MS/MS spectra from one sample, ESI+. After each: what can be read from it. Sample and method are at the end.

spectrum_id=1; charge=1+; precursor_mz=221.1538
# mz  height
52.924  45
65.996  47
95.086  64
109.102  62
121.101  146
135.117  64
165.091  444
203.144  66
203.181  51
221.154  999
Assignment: Ion formula C14H21O2+; adduct and structure open. Eluted at 969 s. Energy setting: 30.
Peak formulas, by exact mass: 221.154 = precursor; 203.144 = C14H19O+; 165.091 = C10H13O2+; 135.117 = C10H15+; 121.101 = C9H13+; 109.102 = C8H13+; 95.086 = C7H11+

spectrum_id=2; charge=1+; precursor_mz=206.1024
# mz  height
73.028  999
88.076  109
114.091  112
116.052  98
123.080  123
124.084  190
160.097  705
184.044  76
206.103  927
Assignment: Ion C8H16NO5+, likely [M+H]+ of C8H15NO5; structure open. Eluted at 971 s. Energy setting: 30.
Peak formulas, by exact mass: 206.103 = precursor; 160.097 = C7H14NO3+; 114.091 = C6H12NO+; 88.076 = C4H10NO+; 73.028 = C3H5O2+
Chance of each structure for C8H15NO5 [M+H]+: O=COCCN(CCO)CCOC=O (in silico), p=0.12; not listed, p=0.88

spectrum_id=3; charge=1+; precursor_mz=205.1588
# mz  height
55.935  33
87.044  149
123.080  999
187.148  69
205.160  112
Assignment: Ion formula C14H21O+; adduct and structure open. Eluted at 972 s. Energy setting: 30.
Peak formulas, by exact mass: 205.160 = precursor; 187.148 = C14H19+; 123.080 = C8H11O+

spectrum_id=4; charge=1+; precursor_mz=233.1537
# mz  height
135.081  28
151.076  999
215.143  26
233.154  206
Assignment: Ion formula C15H21O2+; adduct and structure open. Eluted at 975 s. Energy setting: 30.
Peak formulas, by exact mass: 233.154 = precursor; 151.076 = C9H11O2+

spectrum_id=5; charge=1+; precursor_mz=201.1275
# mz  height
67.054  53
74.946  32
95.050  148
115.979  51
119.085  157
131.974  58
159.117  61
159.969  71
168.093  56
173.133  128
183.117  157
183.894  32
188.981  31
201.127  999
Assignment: Ion formula C14H17O+; adduct and structure open. Class: Benzene and substituted derivatives. Eluted at 977 s. Energy setting: 30.
Peak formulas, by exact mass: 201.127 = precursor; 183.117 = C14H15+; 173.133 = C13H17+; 168.093 = C13H12+•; 159.117 = C12H15+; 119.085 = C9H11+; 95.050 = C6H7O+; 67.054 = C5H7+

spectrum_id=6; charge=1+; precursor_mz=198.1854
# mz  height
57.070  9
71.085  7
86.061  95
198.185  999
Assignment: Ion C12H24NO+, likely [M+H]+ of C12H23NO; structure open. Class: Pyrrolidines. Eluted at 978 s. Energy setting: 30.
Peak formulas, by exact mass: 198.185 = precursor; 86.061 = C4H8NO+; 71.085 = C5H11+; 57.070 = C4H9+
Chance of each structure for C12H23NO [M+H]+: N-Octyl-2-pyrrolidone, CCCCCCCCN1CCCC1=O, p=0.14; not listed, p=0.86

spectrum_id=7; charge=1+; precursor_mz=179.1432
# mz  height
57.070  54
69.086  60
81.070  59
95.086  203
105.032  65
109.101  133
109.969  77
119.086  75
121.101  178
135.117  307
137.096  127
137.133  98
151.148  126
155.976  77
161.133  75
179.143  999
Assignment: Ion formula C12H19O+; adduct and structure open. Eluted at 978 s. Energy setting: 30.
Peak formulas, by exact mass: 179.143 = precursor; 161.133 = C12H17+; 151.148 = C11H19+; 137.133 = C10H17+; 137.096 = C9H13O+; 135.117 = C10H15+; 121.101 = C9H13+; 119.086 = C9H11+; 109.101 = C8H13+; 95.086 = C7H11+; 81.070 = C6H9+; 57.070 = C4H9+

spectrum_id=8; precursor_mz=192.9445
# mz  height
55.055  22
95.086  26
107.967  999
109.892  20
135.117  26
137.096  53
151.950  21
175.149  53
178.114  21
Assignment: No annotation. Eluted at 979 s. Energy setting: 30.

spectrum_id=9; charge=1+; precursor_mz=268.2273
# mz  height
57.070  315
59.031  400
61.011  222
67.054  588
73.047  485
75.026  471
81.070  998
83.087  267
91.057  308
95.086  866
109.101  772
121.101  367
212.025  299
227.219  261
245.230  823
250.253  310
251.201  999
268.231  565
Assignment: Ion formula C16H30NO2+; adduct and structure open. Eluted at 981 s. Energy setting: 30.
Peak formulas, by exact mass: 251.201 = C16H27O2+; 121.101 = C9H13+; 109.101 = C8H13+; 95.086 = C7H11+; 83.087 = C6H11+; 81.070 = C6H9+; 67.054 = C5H7+; 57.070 = C4H9+

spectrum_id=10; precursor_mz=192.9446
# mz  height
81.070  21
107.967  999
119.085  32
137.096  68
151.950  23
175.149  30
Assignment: No confident match or formula. Eluted at 983 s. Energy setting: 30.

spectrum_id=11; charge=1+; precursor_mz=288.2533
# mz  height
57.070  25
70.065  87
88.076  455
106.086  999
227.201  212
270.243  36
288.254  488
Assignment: [M+H]+, C16H33NO3, CCCCCCCCCCCC(=O)N(CCO)CCO, Lauryl diethanolamide [level 2] Branching and double-bond position are not determined by this spectrum. Eluted at 985 s. Energy setting: 30.
Peak formulas, by exact mass: 288.254 = precursor; 270.243 = C16H32NO2+; 227.201 = C14H27O2+; 106.086 = C4H12NO2+; 88.076 = C4H10NO+; 70.065 = C4H8N+; 57.070 = C4H9+

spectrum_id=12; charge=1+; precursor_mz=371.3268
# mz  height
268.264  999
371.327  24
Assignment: Ion formula C21H43N2O3+; adduct and structure open. Eluted at 985 s. Energy setting: 30.
Peak formulas, by exact mass: 371.327 = precursor; 268.264 = C17H34NO+

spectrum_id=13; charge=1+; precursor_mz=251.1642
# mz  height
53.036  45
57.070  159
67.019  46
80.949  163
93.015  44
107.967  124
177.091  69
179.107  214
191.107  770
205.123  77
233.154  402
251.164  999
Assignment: Ion C15H23O3+, likely [M+H]+ of C15H22O3; structure open. Eluted at 985 s. Energy setting: 30.
Peak formulas, by exact mass: 251.164 = precursor; 233.154 = C15H21O2+; 205.123 = C13H17O2+; 191.107 = C12H15O2+; 179.107 = C11H15O2+; 177.091 = C11H13O2+; 57.070 = C4H9+

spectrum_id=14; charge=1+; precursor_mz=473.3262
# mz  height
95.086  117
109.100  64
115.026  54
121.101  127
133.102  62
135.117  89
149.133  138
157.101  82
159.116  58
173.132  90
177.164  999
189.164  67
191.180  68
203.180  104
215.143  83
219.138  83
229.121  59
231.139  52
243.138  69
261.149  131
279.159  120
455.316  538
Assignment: Ion formula C29H45O5+; adduct and structure open. Eluted at 986 s. Energy setting: 30.
Peak formulas, by exact mass: 455.316 = C29H43O4+; 279.159 = C16H23O4+; 261.149 = C16H21O3+; 243.138 = C16H19O2+; 231.139 = C15H19O2+; 219.138 = C14H19O2+; 215.143 = C15H19O+; 203.180 = C15H23+; 191.180 = C14H23+; 189.164 = C14H21+; 177.164 = C13H21+; 173.132 = C13H17+; 159.116 = C12H15+; 157.101 = C12H13+; 149.133 = C11H17+; 135.117 = C10H15+; 133.102 = C10H13+; 121.101 = C9H13+; 109.100 = C8H13+; 95.086 = C7H11+

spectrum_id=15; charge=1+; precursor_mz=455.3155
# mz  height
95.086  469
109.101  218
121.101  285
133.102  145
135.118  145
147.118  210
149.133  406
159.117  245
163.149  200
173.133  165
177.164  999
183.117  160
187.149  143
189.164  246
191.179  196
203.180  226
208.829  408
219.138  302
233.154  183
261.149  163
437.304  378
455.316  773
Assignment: Ion formula C29H43O4+; adduct and structure open. Eluted at 987 s. Energy setting: 30.
Peak formulas, by exact mass: 455.316 = precursor; 437.304 = C29H41O3+; 261.149 = C16H21O3+; 233.154 = C15H21O2+; 219.138 = C14H19O2+; 203.180 = C15H23+; 191.179 = C14H23+; 189.164 = C14H21+; 183.117 = C14H15+; 177.164 = C13H21+; 173.133 = C13H17+; 163.149 = C12H19+; 159.117 = C12H15+; 149.133 = C11H17+; 147.118 = C11H15+; 135.118 = C10H15+; 133.102 = C10H13+; 121.101 = C9H13+; 109.101 = C8H13+; 95.086 = C7H11+

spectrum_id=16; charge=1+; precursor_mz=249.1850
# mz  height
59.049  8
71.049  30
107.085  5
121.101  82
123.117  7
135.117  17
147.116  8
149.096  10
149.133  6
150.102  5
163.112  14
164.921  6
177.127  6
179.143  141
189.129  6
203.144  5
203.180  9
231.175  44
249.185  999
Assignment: Ion formula C16H25O2+; adduct and structure open. Eluted at 991 s. Energy setting: 30.
Peak formulas, by exact mass: 249.185 = precursor; 231.175 = C16H23O+; 203.180 = C15H23+; 179.143 = C12H19O+; 163.112 = C11H15O+; 149.133 = C11H17+; 149.096 = C10H13O+; 147.116 = C11H15+; 135.117 = C10H15+; 123.117 = C9H15+; 121.101 = C9H13+; 71.049 = C4H7O+; 59.049 = C3H7O+

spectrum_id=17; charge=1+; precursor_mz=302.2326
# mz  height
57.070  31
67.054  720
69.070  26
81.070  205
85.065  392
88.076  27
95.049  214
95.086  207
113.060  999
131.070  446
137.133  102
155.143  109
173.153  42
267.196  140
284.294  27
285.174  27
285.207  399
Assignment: Ion formula C16H32NO4+; adduct and structure open. Eluted at 993 s. Energy setting: 30.
Peak formulas, by exact mass: 285.207 = C16H29O4+; 267.196 = C16H27O3+; 173.153 = C10H21O2+; 155.143 = C10H19O+; 137.133 = C10H17+; 131.070 = C6H11O3+; 113.060 = C6H9O2+; 95.086 = C7H11+; 95.049 = C6H7O+; 85.065 = C5H9O+; 81.070 = C6H9+; 67.054 = C5H7+

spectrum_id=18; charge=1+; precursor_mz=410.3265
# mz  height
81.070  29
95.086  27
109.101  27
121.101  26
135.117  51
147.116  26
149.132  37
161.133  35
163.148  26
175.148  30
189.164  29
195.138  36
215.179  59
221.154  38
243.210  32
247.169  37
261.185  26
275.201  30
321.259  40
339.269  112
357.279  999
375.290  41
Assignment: ChenoDeoxyCholic acid, CC(CCC(=O)O)C1CCC2C3C(O)CC4CC(O)CCC4(C)C3CCC12C or a close isomer (C24H40O4, [M+NH4]+). Eluted at 993 s. Energy setting: 30.
Peak formulas, by exact mass: 375.290 = C24H39O3+; 357.279 = C24H37O2+; 339.269 = C24H35O+; 321.259 = C24H33+; 215.179 = C16H23+; 135.117 = C10H15+
Chance of each structure for C24H40O4 [M+NH4]+: Deoxycholic acid, CC(CCC(=O)O)C1CCC2C3CCC4CC(O)CCC4(C)C3CC(O)C12C, p=0.30; ChenoDeoxyCholic acid, CC(CCC(=O)O)C1CCC2C3C(O)CC4CC(O)CCC4(C)C3CCC12C, p=0.11; Hyodeoxycholic acid, CC(CCC(=O)O)C1CCC2C3CC(O)C4CC(O)CCC4(C)C3CCC12C, p=0.09; 11beta,12beta-Dihydroxy-5beta-cholan-24-oic Acid, CC(CCC(=O)O)C1CCC2C3CCC4CCCCC4(C)C3C(O)C(O)C12C, p=0.05; CC(CCC(=O)O)C1CCC2C3CCC4CC(O)CCC4(C)C3C(O)CC12C, p=0.05; not listed, p=0.40

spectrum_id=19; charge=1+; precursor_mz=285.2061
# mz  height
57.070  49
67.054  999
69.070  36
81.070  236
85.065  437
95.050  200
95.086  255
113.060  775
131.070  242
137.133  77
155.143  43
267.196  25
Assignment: Ion formula C16H29O4+; adduct and structure open. Eluted at 993 s. Energy setting: 30.
Peak formulas, by exact mass: 155.143 = C10H19O+; 137.133 = C10H17+; 131.070 = C6H11O3+; 113.060 = C6H9O2+; 95.086 = C7H11+; 95.050 = C6H7O+; 85.065 = C5H9O+; 81.070 = C6H9+; 67.054 = C5H7+; 57.070 = C4H9+

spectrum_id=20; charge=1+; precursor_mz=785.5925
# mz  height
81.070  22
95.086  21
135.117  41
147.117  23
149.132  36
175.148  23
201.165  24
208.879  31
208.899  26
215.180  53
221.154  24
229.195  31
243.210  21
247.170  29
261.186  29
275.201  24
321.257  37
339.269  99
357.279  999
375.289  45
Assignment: Ion formula C48H81O8+; adduct and structure open. Eluted at 996 s. Energy setting: 30.
Peak formulas, by exact mass: 375.289 = C24H39O3+; 357.279 = C24H37O2+; 339.269 = C24H35O+; 215.180 = C16H23+; 135.117 = C10H15+
Chance of each structure for C24H40O4 [2M+H]+: Deoxycholic acid, CC(CCC(=O)O)C1CCC2C3CCC4CC(O)CCC4(C)C3CC(O)C12C, p=0.30; ChenoDeoxyCholic acid, CC(CCC(=O)O)C1CCC2C3C(O)CC4CC(O)CCC4(C)C3CCC12C, p=0.14; Hyodeoxycholic acid, CC(CCC(=O)O)C1CCC2C3CC(O)C4CC(O)CCC4(C)C3CCC12C, p=0.07; 1beta,3alpha-Dihydroxy-5beta-cholan-24-oic Acid, CC(CCC(=O)O)C1CCC2C3CCC4CC(O)CC(O)C4(C)C3CCC12C, p=0.04; CC(CCC(=O)O)C1CCC2C3CCC4CC(O)CCC4(C)C3C(O)CC12C, p=0.04; not listed, p=0.41

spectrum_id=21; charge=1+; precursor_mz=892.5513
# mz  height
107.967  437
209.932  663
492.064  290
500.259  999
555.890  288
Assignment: Not annotated. Eluted at 997 s. Energy setting: 30.

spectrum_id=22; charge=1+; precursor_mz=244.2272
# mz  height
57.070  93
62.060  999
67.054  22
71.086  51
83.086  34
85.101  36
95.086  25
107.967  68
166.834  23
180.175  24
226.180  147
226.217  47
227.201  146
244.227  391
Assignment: Neutral formula C14H29NO2 ([M+H]+); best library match N-lauroylethanolamine, SMILES CCCCCCCCCCCC(=O)NCCO. Chain isomers are possible. Eluted at 1000 s. Energy setting: 30.
Peak formulas, by exact mass: 244.227 = precursor; 227.201 = C14H27O2+; 226.217 = C14H28NO+; 95.086 = C7H11+; 71.086 = C5H11+; 67.054 = C5H7+; 62.060 = C2H8NO+; 57.070 = C4H9+

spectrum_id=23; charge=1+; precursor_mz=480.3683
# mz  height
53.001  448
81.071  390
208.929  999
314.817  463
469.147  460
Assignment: No annotation. Eluted at 1001 s. Energy setting: 30.

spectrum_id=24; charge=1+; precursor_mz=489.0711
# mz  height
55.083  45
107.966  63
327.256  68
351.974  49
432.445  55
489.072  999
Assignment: Unknown. Eluted at 1002 s. Energy setting: 30.

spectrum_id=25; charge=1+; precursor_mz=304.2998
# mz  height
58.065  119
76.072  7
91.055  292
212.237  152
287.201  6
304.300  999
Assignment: Ion formula C21H38N+; adduct and structure open. Eluted at 1005 s. Energy setting: 30.
Peak formulas, by exact mass: 304.300 = precursor; 212.237 = C14H30N+; 91.055 = C7H7+; 58.065 = C3H8N+

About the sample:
MS platform: Thermo Q Exactive Orbitrap
Study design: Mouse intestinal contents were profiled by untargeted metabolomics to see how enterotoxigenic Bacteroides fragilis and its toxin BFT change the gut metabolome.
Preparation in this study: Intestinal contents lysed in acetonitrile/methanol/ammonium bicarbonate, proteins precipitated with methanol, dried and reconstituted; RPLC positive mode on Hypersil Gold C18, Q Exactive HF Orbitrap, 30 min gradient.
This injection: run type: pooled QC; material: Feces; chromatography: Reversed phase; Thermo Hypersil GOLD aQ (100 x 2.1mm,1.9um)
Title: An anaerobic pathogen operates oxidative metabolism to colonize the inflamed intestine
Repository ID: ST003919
